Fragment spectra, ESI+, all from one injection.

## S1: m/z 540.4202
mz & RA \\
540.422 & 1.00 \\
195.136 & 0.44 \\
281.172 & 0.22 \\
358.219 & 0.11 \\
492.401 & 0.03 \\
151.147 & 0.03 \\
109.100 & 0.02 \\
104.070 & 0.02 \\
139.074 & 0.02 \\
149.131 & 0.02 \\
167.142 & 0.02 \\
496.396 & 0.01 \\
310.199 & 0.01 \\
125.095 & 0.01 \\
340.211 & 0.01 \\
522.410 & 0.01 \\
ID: Best ion formula, uncertain: C31H58NO6+. Retention 20.1 min.
Fragment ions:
- m/z 104.070 C4H10NO2+
- m/z 109.100 C8H13+
- m/z 139.074 C8H11O2+
- m/z 149.131 C11H17+
- m/z 151.147 C11H19+
- m/z 167.142 C11H19O+
- m/z 195.136 C12H19O2+
- m/z 281.172 C16H25O4+
- m/z 358.219 C18H32NO6+
- m/z 492.401 C30H54NO4+
- m/z 540.422 C31H58NO6+ (precursor)

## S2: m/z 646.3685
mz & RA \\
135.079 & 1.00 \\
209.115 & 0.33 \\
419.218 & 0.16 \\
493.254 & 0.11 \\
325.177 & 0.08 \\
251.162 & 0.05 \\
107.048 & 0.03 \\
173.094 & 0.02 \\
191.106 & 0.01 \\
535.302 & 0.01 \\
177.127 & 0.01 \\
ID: C39H52NO7+; most likely C39H48O7 as [M+NH4]+. No structure assigned. Class: Benzene and substituted derivatives. Retention 14.2 min.
Ranked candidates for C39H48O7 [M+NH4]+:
- CC(C)OCC(O)COc1ccc(C(C)(C)c2ccc(OCC(O)COc3ccc(C(C)(C)c4ccc(O)cc4)cc3)cc2)cc1 (in silico), p=0.14
- CC(C)Oc1ccc(C(C)(C)c2ccc(OCC(O)COc3ccc(C(C)(C)c4ccc(OCC(O)CO)cc4)cc3)cc2)cc1 (in silico), p=0.04
- something else, p=0.82
Fragment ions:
- m/z 135.079 C9H11O+
- m/z 209.115 C12H17O3+
- m/z 251.162 C15H23O3+
- m/z 325.177 C21H25O3+
- m/z 419.218 C27H31O4+
- m/z 493.254 C30H37O6+

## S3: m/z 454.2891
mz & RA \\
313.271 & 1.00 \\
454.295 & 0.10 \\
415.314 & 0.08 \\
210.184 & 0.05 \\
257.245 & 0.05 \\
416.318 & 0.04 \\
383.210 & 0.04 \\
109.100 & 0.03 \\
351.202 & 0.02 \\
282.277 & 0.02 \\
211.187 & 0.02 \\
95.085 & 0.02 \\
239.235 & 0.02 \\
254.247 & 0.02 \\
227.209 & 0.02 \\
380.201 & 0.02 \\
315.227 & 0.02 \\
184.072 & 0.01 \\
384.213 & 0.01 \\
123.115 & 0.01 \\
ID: lysophosphatidylethanolamine; LPE 16:0; C21H44NO7P; [M+H]+. Branching and the place of the chain on the backbone are not determined. Retention 17.8 min.
Fragment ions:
- m/z 210.184 C13H24NO+
- m/z 257.245 C16H33O2+
- m/z 313.271 C19H37O3+

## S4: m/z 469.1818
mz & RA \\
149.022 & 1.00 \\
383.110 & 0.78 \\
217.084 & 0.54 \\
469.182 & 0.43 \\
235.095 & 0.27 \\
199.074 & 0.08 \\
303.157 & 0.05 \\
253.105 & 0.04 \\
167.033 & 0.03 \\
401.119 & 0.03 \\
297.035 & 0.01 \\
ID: Best ion formula, uncertain: C26H29O8+. Retention 12.7 min.
Fragment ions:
- m/z 149.022 C8H5O3+
- m/z 199.074 C13H11O2+
- m/z 217.084 C13H13O3+
- m/z 235.095 C13H15O4+
- m/z 253.105 C13H17O5+
- m/z 303.157 C18H23O4+
- m/z 383.110 C21H19O7+
- m/z 469.182 C26H29O8+ (precursor)

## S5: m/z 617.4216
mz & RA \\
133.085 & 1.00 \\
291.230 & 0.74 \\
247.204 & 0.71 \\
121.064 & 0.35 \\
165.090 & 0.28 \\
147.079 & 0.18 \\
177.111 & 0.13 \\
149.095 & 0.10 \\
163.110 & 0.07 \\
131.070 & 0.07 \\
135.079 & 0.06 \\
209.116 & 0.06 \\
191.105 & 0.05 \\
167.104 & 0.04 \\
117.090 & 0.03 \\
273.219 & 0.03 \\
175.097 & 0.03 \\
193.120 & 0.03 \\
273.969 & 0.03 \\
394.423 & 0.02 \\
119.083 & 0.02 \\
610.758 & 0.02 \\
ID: Formula C33H60O10, ion [M+H]+. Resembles Nonoxynol-9 (CCCCCCCCCc1ccc(OCCOCCOCCOCCOCCOCCOCCOCCOCCO)cc1) but not peak for peak; possibly an isomer. Class: Benzenoids > Phenol ethers. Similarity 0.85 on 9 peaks. Retention 14.6 min.
Fragment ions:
- m/z 121.064 C8H9O+
- m/z 133.085 C6H13O3+
- m/z 147.079 C10H11O+
- m/z 149.095 C10H13O+
- m/z 165.090 C10H13O2+
- m/z 177.111 C8H17O4+
- m/z 247.204 C17H27O+
- m/z 273.219 C19H29O+
- m/z 291.230 C19H31O2+

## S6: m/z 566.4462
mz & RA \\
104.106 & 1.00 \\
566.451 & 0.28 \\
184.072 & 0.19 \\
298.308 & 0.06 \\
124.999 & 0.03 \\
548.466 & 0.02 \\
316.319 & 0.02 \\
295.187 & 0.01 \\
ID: Ion formula C30H65NO6P+; adduct and structure open. Class: Glycerophospholipids. Retention 31.2 min.
Fragment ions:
- m/z 104.106 C5H14NO+
- m/z 184.072 C5H15NO4P+
- m/z 298.308 C19H40NO+
- m/z 566.451 C30H65NO6P+ (precursor)

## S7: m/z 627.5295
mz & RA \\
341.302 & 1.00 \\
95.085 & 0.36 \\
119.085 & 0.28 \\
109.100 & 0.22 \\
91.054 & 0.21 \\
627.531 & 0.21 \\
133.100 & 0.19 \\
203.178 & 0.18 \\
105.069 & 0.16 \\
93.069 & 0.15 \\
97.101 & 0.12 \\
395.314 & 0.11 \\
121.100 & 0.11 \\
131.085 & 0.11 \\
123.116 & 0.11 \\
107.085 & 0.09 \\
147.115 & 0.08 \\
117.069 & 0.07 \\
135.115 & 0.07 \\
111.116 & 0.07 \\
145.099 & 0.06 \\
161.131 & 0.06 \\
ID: C41H71O4+; most likely C41H72O5 as [M+H-H2O]+. No structure assigned. Class: Glycerolipids. Retention 31.8 min.
Fragment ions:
- m/z 91.054 C7H7+
- m/z 93.069 C7H9+
- m/z 95.085 C7H11+
- m/z 97.101 C7H13+
- m/z 105.069 C8H9+
- m/z 107.085 C8H11+
- m/z 109.100 C8H13+
- m/z 111.116 C8H15+
- m/z 117.069 C9H9+
- m/z 119.085 C9H11+
- m/z 121.100 C9H13+
- m/z 123.116 C9H15+
- m/z 131.085 C10H11+
- m/z 133.100 C10H13+
- m/z 135.115 C10H15+
- m/z 145.099 C11H13+
- m/z 147.115 C11H15+
- m/z 161.131 C12H17+
- m/z 203.178 C15H23+
- m/z 341.302 C21H41O3+
- m/z 395.314 C24H43O4+
- m/z 627.531 C41H71O4+ (precursor)

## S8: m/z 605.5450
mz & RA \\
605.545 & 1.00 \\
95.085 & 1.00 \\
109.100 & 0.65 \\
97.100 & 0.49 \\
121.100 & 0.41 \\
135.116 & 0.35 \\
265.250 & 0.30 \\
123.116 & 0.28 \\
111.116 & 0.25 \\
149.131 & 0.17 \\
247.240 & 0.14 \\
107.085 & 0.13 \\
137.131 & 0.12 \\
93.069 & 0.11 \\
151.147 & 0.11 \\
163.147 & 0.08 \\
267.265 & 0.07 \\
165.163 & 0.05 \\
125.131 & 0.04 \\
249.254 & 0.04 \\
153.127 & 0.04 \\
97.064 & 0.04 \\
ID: C39H73O4+; most likely C39H74O5 as [M+H-H2O]+. No structure assigned. Class: Glycerolipids. Retention 29.9 min.
Fragment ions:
- m/z 93.069 C7H9+
- m/z 95.085 C7H11+
- m/z 97.100 C7H13+
- m/z 107.085 C8H11+
- m/z 109.100 C8H13+
- m/z 111.116 C8H15+
- m/z 121.100 C9H13+
- m/z 123.116 C9H15+
- m/z 125.131 C9H17+
- m/z 135.116 C10H15+
- m/z 137.131 C10H17+
- m/z 149.131 C11H17+
- m/z 151.147 C11H19+
- m/z 163.147 C12H19+
- m/z 165.163 C12H21+
- m/z 247.240 C18H31+
- m/z 265.250 C18H33O+
- m/z 605.545 C39H73O4+ (precursor)

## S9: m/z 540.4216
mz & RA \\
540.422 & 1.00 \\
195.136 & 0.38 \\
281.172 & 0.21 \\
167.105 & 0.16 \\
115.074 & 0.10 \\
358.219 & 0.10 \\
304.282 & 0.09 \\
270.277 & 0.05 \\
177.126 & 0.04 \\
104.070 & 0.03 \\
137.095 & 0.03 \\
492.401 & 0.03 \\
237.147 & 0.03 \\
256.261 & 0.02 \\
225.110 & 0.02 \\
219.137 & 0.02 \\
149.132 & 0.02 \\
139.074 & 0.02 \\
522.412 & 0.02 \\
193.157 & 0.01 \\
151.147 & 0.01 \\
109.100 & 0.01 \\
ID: Best ion formula, uncertain: C31H58NO6+. Retention 21.2 min.
Fragment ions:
- m/z 104.070 C4H10NO2+
- m/z 115.074 C6H11O2+
- m/z 137.095 C9H13O+
- m/z 139.074 C8H11O2+
- m/z 149.132 C11H17+
- m/z 167.105 C10H15O2+
- m/z 177.126 C12H17O+
- m/z 195.136 C12H19O2+
- m/z 219.137 C14H19O2+
- m/z 225.110 C12H17O4+
- m/z 237.147 C14H21O3+
- m/z 256.261 C16H34NO+
- m/z 270.277 C17H36NO+
- m/z 281.172 C16H25O4+
- m/z 304.282 C17H38NO3+
- m/z 358.219 C18H32NO6+
- m/z 492.401 C30H54NO4+
- m/z 522.412 C31H56NO5+
- m/z 540.422 C31H58NO6+ (precursor)

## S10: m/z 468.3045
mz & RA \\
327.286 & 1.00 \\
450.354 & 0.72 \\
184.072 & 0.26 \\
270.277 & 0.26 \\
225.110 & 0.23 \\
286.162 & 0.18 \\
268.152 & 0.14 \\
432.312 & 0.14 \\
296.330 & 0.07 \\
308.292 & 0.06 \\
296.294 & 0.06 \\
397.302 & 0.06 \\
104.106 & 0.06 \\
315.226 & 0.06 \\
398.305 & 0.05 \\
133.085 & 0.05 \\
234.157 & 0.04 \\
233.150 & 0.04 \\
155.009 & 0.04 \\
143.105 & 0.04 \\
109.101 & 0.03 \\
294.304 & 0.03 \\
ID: Ion formula C22H47NO7P+; adduct and structure open. Retention 20.3 min.
Fragment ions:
- m/z 104.106 C5H14NO+
- m/z 133.085 C6H13O3+
- m/z 184.072 C5H15NO4P+
- m/z 225.110 C12H17O4+
- m/z 270.277 C17H36NO+
- m/z 296.294 C19H38NO+
- m/z 296.330 C20H42N+
- m/z 308.292 C20H38NO+
- m/z 327.286 C20H39O3+

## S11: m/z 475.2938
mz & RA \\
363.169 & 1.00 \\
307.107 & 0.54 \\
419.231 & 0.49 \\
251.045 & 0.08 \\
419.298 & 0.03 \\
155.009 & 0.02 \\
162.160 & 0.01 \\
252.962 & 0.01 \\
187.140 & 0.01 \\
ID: C28H44O4P+; most likely C28H43O4P as [M+H]+. No structure assigned. Class: Organic phosphoric acids and derivatives. Retention 30.9 min.
Ranked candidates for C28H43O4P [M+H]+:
- bis(2,4-ditert-butylphenyl) hydrogen phosphate, CC(C)(C)c1ccc(OP(=O)(O)Oc2ccc(C(C)(C)C)cc2C(C)(C)C)c(C(C)(C)C)c1, p=0.36
- something else, p=0.64
Fragment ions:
- m/z 251.045 C12H12O4P+
- m/z 307.107 C16H20O4P+
- m/z 363.169 C20H28O4P+
- m/z 419.231 C24H36O4P+

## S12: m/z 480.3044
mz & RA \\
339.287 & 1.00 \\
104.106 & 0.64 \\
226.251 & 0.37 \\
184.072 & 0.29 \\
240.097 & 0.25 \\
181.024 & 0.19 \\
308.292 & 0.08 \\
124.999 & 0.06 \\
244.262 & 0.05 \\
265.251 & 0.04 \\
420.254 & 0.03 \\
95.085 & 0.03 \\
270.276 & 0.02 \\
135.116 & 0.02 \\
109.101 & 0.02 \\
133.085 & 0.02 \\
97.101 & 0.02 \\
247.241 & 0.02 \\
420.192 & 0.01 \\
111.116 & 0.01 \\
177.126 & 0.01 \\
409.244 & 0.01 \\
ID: Ion formula C23H47NO7P+; adduct and structure open. Class: Glycerophospholipids. Retention 21.1 min.
Fragment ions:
- m/z 104.106 C5H14NO+
- m/z 124.999 C2H6O4P+
- m/z 181.024 C5H10O5P+
- m/z 184.072 C5H15NO4P+
- m/z 226.251 C15H32N+
- m/z 240.097 C8H19NO5P+
- m/z 244.262 C15H34NO+
- m/z 308.292 C20H38NO+
- m/z 339.287 C21H39O3+

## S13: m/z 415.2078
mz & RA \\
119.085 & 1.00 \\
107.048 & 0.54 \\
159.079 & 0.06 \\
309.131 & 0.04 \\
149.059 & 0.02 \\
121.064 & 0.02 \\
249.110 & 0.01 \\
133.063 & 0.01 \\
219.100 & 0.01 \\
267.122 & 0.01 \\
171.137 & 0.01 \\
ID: Ion formula C24H31O6+; adduct and structure open. Retention 27.9 min.
Fragment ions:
- m/z 107.048 C7H7O+
- m/z 119.085 C9H11+
- m/z 159.079 C11H11O+
- m/z 309.131 C16H21O6+

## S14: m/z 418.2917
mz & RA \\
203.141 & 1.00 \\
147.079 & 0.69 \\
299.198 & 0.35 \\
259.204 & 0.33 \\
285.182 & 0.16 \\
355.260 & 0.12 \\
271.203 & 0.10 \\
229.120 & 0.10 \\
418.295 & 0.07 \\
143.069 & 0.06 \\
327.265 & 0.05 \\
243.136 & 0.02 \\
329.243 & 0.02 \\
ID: Ion formula C25H40NO4+; adduct and structure open. Retention 20.9 min.
Fragment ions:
- m/z 143.069 C7H11O3+
- m/z 147.079 C10H11O+
- m/z 203.141 C14H19O+
- m/z 229.120 C15H17O2+
- m/z 259.204 C18H27O+
- m/z 271.203 C19H27O+
- m/z 285.182 C19H25O2+
- m/z 299.198 C20H27O2+
- m/z 327.265 C23H35O+
- m/z 355.260 C24H35O2+
- m/z 418.295 C25H40NO4+ (precursor)

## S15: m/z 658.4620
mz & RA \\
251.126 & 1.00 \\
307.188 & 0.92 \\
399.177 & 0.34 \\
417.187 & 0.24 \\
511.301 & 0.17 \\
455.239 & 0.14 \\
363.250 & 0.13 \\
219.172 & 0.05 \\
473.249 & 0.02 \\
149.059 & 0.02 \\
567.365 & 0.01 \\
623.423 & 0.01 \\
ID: C39H64NO7+; most likely C39H60O7 as [M+NH4]+. No structure assigned. Class: Benzene and substituted derivatives. Retention 21.8 min.
Ranked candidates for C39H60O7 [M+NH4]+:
- CC(CO)(COC(=O)CCc1cc(C(C)(C)C)c(O)c(C(C)(C)C)c1)COC(=O)CCc1cc(C(C)(C)C)c(O)c(C(C)(C)C)c1 (in silico), p=0.16
- something else, p=0.84
Fragment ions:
- m/z 219.172 C15H23O+
- m/z 251.126 C14H19O4+
- m/z 307.188 C18H27O4+
- m/z 363.250 C22H35O4+
- m/z 417.187 C23H29O7+

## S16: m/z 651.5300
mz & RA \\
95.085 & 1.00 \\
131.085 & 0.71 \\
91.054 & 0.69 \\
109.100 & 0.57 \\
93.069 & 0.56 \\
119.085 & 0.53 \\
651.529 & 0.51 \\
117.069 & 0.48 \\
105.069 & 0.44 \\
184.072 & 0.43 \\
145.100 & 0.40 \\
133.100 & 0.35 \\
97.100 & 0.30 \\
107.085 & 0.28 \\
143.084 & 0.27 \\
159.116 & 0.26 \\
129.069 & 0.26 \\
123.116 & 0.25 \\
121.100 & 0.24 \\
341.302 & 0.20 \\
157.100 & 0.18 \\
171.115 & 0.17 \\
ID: Formula only (level 4): ion C43H71O4+; adduct uncertain. Retention 26.8 min.
Fragment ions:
- m/z 91.054 C7H7+
- m/z 93.069 C7H9+
- m/z 95.085 C7H11+
- m/z 97.100 C7H13+
- m/z 105.069 C8H9+
- m/z 107.085 C8H11+
- m/z 109.100 C8H13+
- m/z 117.069 C9H9+
- m/z 119.085 C9H11+
- m/z 121.100 C9H13+
- m/z 123.116 C9H15+
- m/z 129.069 C10H9+
- m/z 131.085 C10H11+
- m/z 133.100 C10H13+
- m/z 143.084 C11H11+
- m/z 145.100 C11H13+
- m/z 157.100 C12H13+
- m/z 159.116 C12H15+
- m/z 171.115 C13H15+
- m/z 184.072 C9H12O4+•
- m/z 341.302 C21H41O3+
- m/z 651.529 C43H71O4+ (precursor)

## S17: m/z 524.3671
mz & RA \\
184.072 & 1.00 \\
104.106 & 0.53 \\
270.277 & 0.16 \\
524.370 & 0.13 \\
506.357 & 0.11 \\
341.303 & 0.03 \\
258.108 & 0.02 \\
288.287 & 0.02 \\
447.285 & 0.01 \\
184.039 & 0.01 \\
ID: Lipid: LPC 18:0 (C26H54NO7P, [M+H]+). The spectrum gives chain length, not branching or attachment site. Retention 21.3 min.
Fragment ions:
- m/z 104.106 C5H14NO+
- m/z 184.072 C5H15NO4P+
- m/z 270.277 C17H36NO+
- m/z 506.357 C26H53NO6P+
- m/z 524.370 C26H55NO7P+ (precursor)

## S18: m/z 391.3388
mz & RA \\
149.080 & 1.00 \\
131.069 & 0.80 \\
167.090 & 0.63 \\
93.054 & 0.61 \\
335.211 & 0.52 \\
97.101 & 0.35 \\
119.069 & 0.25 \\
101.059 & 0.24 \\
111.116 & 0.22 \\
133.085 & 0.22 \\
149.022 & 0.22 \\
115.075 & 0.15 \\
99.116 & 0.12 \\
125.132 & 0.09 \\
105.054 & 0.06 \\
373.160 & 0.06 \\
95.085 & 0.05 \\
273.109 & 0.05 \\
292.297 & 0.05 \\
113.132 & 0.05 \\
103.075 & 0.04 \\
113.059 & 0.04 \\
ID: C22H47O5+; most likely C22H46O5 as [M+H]+. No structure assigned. Retention 23.3 min.
Ranked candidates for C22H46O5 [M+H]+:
- CC(C)CCCC(C)CCCC(C)CCCOCC(O)COCC(O)CO, p=0.26
- 3-(3-hexadecoxy-2-hydroxypropoxy)propane-1,2-diol, CCCCCCCCCCCCCCCCOCC(O)COCC(O)CO, p=0.14
- something else, p=0.60
Fragment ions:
- m/z 93.054 C3H9O3+
- m/z 95.085 C7H11+
- m/z 97.101 C7H13+
- m/z 99.116 C7H15+
- m/z 101.059 C5H9O2+
- m/z 103.075 C5H11O2+
- m/z 105.054 C4H9O3+
- m/z 111.116 C8H15+
- m/z 113.132 C8H17+
- m/z 115.075 C6H11O2+
- m/z 119.069 C5H11O3+
- m/z 125.132 C9H17+
- m/z 131.069 C6H11O3+
- m/z 149.080 C6H13O4+
- m/z 167.090 C6H15O5+

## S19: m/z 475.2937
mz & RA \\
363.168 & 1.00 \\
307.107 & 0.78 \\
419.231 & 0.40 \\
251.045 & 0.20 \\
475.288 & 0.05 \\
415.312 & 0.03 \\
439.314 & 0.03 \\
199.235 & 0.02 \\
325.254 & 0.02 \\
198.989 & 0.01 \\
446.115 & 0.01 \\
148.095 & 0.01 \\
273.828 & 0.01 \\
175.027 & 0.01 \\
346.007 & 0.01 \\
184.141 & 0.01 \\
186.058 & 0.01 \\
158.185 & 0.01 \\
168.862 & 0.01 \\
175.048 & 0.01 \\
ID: C28H44O4P+; most likely C28H43O4P as [M+H]+. No structure assigned. Class: Organic phosphoric acids and derivatives. Retention 23.3 min.
Ranked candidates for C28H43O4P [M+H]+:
- bis(2,4-ditert-butylphenyl) hydrogen phosphate, CC(C)(C)c1ccc(OP(=O)(O)Oc2ccc(C(C)(C)C)cc2C(C)(C)C)c(C(C)(C)C)c1, p=0.36
- something else, p=0.64
Fragment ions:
- m/z 251.045 C12H12O4P+
- m/z 307.107 C16H20O4P+
- m/z 363.168 C20H28O4P+
- m/z 419.231 C24H36O4P+
- m/z 475.288 C28H44O4P+ (precursor)

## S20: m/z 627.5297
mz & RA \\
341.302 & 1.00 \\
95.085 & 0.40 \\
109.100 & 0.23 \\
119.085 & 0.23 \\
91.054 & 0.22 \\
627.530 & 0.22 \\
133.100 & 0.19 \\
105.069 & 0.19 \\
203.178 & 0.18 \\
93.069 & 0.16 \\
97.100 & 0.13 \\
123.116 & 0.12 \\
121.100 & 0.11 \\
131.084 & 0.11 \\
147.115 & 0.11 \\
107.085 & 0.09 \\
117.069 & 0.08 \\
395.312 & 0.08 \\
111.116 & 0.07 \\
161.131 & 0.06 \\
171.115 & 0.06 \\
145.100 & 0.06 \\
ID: C41H71O4+; most likely C41H72O5 as [M+H-H2O]+. No structure assigned. Class: Glycerolipids. Retention 35.0 min.
Fragment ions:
- m/z 91.054 C7H7+
- m/z 93.069 C7H9+
- m/z 95.085 C7H11+
- m/z 97.100 C7H13+
- m/z 105.069 C8H9+
- m/z 107.085 C8H11+
- m/z 109.100 C8H13+
- m/z 111.116 C8H15+
- m/z 117.069 C9H9+
- m/z 119.085 C9H11+
- m/z 121.100 C9H13+
- m/z 123.116 C9H15+
- m/z 131.084 C10H11+
- m/z 133.100 C10H13+
- m/z 145.100 C11H13+
- m/z 147.115 C11H15+
- m/z 161.131 C12H17+
- m/z 171.115 C13H15+
- m/z 203.178 C15H23+
- m/z 341.302 C21H41O3+
- m/z 395.312 C24H43O4+
- m/z 627.530 C41H71O4+ (precursor)

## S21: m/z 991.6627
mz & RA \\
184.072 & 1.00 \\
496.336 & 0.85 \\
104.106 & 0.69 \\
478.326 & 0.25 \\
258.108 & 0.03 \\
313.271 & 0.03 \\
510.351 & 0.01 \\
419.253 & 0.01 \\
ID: Ion formula C48H101N2O14P2+; adduct and structure open. Class: Glycerophospholipids. Retention 17.7 min.
Fragment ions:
- m/z 104.106 C5H14NO+
- m/z 184.072 C5H15NO4P+
- m/z 478.326 C24H49NO6P+
- m/z 496.336 C24H51NO7P+

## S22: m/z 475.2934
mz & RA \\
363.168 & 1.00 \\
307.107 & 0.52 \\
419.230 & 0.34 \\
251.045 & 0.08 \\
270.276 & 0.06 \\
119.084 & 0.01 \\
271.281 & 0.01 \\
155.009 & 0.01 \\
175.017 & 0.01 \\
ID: C28H44O4P+; most likely C28H43O4P as [M+H]+. No structure assigned. Retention 29.8 min.
Ranked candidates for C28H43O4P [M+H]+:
- bis(2,4-ditert-butylphenyl) hydrogen phosphate, CC(C)(C)c1ccc(OP(=O)(O)Oc2ccc(C(C)(C)C)cc2C(C)(C)C)c(C(C)(C)C)c1, p=0.36
- something else, p=0.64
Fragment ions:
- m/z 251.045 C12H12O4P+
- m/z 307.107 C16H20O4P+
- m/z 363.168 C20H28O4P+
- m/z 419.230 C24H36O4P+

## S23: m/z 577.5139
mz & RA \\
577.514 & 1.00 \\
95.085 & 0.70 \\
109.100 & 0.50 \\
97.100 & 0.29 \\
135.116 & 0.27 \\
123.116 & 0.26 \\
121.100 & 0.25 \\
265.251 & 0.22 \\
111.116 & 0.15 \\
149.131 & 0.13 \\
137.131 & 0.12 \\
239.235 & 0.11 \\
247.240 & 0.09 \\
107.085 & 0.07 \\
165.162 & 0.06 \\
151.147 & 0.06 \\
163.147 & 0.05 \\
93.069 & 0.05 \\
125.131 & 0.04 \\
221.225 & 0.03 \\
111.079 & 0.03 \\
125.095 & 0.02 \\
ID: Ion formula C37H69O4+; adduct and structure open. Retention 31.8 min.
Fragment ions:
- m/z 93.069 C7H9+
- m/z 95.085 C7H11+
- m/z 97.100 C7H13+
- m/z 107.085 C8H11+
- m/z 109.100 C8H13+
- m/z 111.079 C7H11O+
- m/z 111.116 C8H15+
- m/z 121.100 C9H13+
- m/z 123.116 C9H15+
- m/z 125.131 C9H17+
- m/z 135.116 C10H15+
- m/z 137.131 C10H17+
- m/z 149.131 C11H17+
- m/z 151.147 C11H19+
- m/z 163.147 C12H19+
- m/z 165.162 C12H21+
- m/z 221.225 C16H29+
- m/z 239.235 C16H31O+
- m/z 247.240 C18H31+
- m/z 265.251 C18H33O+
- m/z 577.514 C37H69O4+ (precursor)

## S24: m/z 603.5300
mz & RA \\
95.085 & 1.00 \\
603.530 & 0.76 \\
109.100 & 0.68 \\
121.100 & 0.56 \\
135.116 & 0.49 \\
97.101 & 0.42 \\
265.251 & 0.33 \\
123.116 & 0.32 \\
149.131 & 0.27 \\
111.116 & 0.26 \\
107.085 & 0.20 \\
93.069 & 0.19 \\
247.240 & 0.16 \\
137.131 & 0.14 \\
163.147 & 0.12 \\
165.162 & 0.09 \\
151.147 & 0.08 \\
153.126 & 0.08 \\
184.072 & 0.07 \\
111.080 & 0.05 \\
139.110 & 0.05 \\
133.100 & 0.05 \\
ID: C39H71O4+; most likely C39H72O5 as [M+H-H2O]+. No structure assigned. Class: Glycerolipids. Retention 31.8 min.
Fragment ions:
- m/z 93.069 C7H9+
- m/z 95.085 C7H11+
- m/z 97.101 C7H13+
- m/z 107.085 C8H11+
- m/z 109.100 C8H13+
- m/z 111.080 C7H11O+
- m/z 111.116 C8H15+
- m/z 121.100 C9H13+
- m/z 123.116 C9H15+
- m/z 133.100 C10H13+
- m/z 135.116 C10H15+
- m/z 137.131 C10H17+
- m/z 139.110 C9H15O+
- m/z 149.131 C11H17+
- m/z 151.147 C11H19+
- m/z 153.126 C10H17O+
- m/z 163.147 C12H19+
- m/z 165.162 C12H21+
- m/z 247.240 C18H31+
- m/z 265.251 C18H33O+
- m/z 603.530 C39H71O4+ (precursor)

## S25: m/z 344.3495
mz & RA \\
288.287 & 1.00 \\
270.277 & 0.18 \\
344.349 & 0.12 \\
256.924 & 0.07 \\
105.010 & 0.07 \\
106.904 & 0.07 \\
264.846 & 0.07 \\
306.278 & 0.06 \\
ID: Ion formula C21H46NO2+; adduct and structure open. Retention 21.9 min.
Ranked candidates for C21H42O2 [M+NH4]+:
- Heneicosanoic acid, CCCCCCCCCCCCCCCCCCCCC(=O)O, p=0.11
- something else, p=0.89
Fragment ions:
- m/z 270.277 C17H36NO+
- m/z 288.287 C17H38NO2+
- m/z 344.349 C21H46NO2+ (precursor)

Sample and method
Organism or sample type: Homo sapiens
Acquired on: LTQ Orbitrap Velos
Preparation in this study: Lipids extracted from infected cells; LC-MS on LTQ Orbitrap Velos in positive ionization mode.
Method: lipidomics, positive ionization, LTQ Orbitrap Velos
Material: cells
Strain: 2B4
Treatment: mock infection
Dose: MOI 5
Time: 72 h post-infection
Study: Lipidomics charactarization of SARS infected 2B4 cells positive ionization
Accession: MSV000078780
